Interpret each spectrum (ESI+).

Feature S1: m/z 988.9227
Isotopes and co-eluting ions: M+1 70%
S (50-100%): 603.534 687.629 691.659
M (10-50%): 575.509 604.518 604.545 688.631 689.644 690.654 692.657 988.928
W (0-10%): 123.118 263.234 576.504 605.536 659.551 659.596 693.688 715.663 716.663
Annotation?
Composition C63H122NO6+; not identified further. Eluted at 11.4 min. CE 20.
Annotated peaks: 988.928: C63H122NO6+ (precursor) | 715.663: C47H87O4+ | 692.657: C44H86NO4+ | 691.659: C45H87O4+ | 689.644: C45H85O4+ | 687.629: C45H83O4+ | 659.596: C43H79O4+ | 604.545: C39H72O4+• | 603.534: C39H71O4+

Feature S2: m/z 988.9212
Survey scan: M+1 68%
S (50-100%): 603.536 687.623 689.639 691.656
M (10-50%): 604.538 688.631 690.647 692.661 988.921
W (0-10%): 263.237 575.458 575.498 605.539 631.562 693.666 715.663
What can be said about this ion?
triacylglycerol; TG 60:2; C63H118O6; [M+NH4]+. Eluted at 11.3 min. CE 20.
Annotated peaks: 988.921: C63H122NO6+ (precursor) | 715.663: C47H87O4+ | 691.656: C45H87O4+ | 687.623: C45H83O4+ | 631.562: C41H75O4+ | 603.536: C39H71O4+ | 263.237: C18H31O+

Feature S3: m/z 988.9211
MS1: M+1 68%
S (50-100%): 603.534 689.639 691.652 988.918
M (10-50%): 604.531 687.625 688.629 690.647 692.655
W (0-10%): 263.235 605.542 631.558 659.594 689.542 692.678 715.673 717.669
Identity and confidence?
Formula only (level 4): ion C63H122NO6+; adduct uncertain. Eluted at 11.3 min. CE 20.
Annotated peaks: 988.918: C63H122NO6+ (precursor) | 688.629: C44H82NO4+ | 687.625: C45H83O4+ | 659.594: C43H79O4+ | 604.531: C38H70NO4+ | 603.534: C39H71O4+ | 263.235: C18H31O+

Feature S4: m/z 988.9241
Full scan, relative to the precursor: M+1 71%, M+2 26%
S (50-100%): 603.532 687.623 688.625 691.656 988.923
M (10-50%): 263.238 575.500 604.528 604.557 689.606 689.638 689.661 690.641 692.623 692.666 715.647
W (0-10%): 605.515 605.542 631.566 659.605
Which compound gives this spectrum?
Composition C63H122NO6+; not identified further. Eluted at 11.3 min. CE 20.
Annotated peaks: 988.923: C63H122NO6+ (precursor) | 715.647: C46H85NO4+• | 692.623: C43H82NO5+ | 691.656: C45H87O4+ | 690.641: C44H84NO4+ | 689.606: C44H81O5+ | 688.625: C44H82NO4+ | 631.566: C41H75O4+ | 605.515: C38H69O5+ | 604.528: C38H70NO4+ | 603.532: C39H71O4+ | 575.500: C37H67O4+ | 263.238: C18H31O+

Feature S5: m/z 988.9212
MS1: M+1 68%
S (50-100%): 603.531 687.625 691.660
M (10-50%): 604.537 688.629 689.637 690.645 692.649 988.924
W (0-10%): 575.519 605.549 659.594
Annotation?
[M+NH4]+ of TG 60:2, C63H118O6 (rule-based lipid annotation). Eluted at 11.3 min. CE 20.
Annotated peaks: 988.924: C63H122NO6+ (precursor) | 691.660: C45H87O4+ | 687.625: C45H83O4+ | 659.594: C43H79O4+ | 605.549: C39H73O4+ | 603.531: C39H71O4+

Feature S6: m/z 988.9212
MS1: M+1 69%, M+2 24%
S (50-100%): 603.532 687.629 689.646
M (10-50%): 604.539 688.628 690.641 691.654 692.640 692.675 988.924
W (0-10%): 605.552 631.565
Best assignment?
Composition C63H122NO6+; not identified further. Eluted at 11.3 min. CE 20.
Annotated peaks: 988.924: C63H122NO6+ (precursor) | 690.641: C44H84NO4+ | 689.646: C45H85O4+ | 688.628: C44H82NO4+ | 687.629: C45H83O4+ | 631.565: C41H75O4+ | 605.552: C39H73O4+ | 604.539: C39H72O4+• | 603.532: C39H71O4+

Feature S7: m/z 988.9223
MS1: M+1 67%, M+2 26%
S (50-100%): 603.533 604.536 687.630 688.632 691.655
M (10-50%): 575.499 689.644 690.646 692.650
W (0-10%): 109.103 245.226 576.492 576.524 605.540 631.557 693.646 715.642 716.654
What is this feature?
Lipid: TG 60:2 (C63H118O6, [M+NH4]+). Eluted at 11.3 min. CE 20.
Annotated peaks: 716.654: C46H86NO4+ | 691.655: C45H87O4+ | 689.644: C45H85O4+ | 688.632: C45H84O4+• | 687.630: C45H83O4+ | 603.533: C39H71O4+ | 576.524: C33H70NO6+ | 575.499: C37H67O4+ | 245.226: C18H29+

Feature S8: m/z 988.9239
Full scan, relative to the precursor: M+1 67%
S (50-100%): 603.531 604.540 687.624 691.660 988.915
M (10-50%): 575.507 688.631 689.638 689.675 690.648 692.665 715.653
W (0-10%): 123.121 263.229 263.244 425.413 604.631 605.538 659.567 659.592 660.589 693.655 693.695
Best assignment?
[M+NH4]+ of TG 60:2, C63H118O6 (rule-based lipid annotation). Eluted at 11.3 min. CE 20.
Annotated peaks: 715.653: C46H85NO4+• | 691.660: C45H87O4+ | 687.624: C45H83O4+ | 660.589: C42H78NO4+ | 604.540: C39H72O4+• | 603.531: C39H71O4+ | 575.507: C37H67O4+ | 425.413: C31H53+

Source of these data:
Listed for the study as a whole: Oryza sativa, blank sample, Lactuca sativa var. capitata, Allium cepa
Instrument: Waters Xevo G2 Q-Tof
This injection: tissue: seed; cultivar: Tsurunoko; organism: Glycine max
Data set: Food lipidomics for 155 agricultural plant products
